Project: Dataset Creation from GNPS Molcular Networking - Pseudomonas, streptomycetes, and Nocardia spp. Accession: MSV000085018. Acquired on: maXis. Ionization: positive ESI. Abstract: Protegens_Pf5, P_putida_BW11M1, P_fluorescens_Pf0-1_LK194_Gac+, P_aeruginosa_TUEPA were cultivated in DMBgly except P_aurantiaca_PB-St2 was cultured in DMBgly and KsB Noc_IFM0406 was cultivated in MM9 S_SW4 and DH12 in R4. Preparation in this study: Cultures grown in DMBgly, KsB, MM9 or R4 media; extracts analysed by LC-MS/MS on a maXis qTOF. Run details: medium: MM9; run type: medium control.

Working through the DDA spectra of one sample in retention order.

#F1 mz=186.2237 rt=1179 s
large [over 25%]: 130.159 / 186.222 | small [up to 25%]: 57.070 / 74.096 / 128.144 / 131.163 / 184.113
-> Ion formula C12H28N+; adduct and structure open. Likely class: Organonitrogen compounds. Estimated probability 0.99.

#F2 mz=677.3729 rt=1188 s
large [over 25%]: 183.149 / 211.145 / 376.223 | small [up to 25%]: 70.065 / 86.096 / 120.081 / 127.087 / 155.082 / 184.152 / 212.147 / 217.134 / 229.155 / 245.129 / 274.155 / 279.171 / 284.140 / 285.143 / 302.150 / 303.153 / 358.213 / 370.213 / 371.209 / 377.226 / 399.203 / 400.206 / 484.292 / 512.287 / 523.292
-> C36H49N6O7+; most likely C36H48N6O7 as [M+H]+. No structure assigned. Likely class: Polypeptides. Estimated probability 0.96.

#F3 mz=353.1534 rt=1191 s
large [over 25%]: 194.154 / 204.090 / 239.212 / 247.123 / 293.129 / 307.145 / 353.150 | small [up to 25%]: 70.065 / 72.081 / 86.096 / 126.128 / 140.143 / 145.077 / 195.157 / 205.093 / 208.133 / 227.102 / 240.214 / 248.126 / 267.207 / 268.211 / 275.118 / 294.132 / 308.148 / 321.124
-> Ion formula C20H21N2O4+; adduct and structure open. Likely class: Carboxylic acids and derivatives. Estimated probability 0.98.

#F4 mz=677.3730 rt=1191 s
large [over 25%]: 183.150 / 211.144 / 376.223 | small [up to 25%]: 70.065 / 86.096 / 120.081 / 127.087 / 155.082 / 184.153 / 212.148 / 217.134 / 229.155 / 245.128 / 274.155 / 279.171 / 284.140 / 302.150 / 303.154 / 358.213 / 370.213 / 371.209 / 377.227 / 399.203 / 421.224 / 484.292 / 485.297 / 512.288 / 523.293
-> C36H49N6O7+; most likely C36H48N6O7 as [M+H]+. No structure assigned. Likely class: Polypeptides. Estimated probability 0.96.

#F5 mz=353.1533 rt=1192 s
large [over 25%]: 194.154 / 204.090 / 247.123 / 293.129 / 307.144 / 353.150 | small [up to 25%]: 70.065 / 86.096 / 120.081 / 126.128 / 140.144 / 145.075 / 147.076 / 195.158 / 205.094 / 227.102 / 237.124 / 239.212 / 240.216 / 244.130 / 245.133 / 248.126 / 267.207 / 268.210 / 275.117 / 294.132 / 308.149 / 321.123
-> C20H21N2O4+; most likely C20H20N2O4 as [M+H]+. No structure assigned. Likely class: Carboxylic acids and derivatives. Estimated probability 0.98.
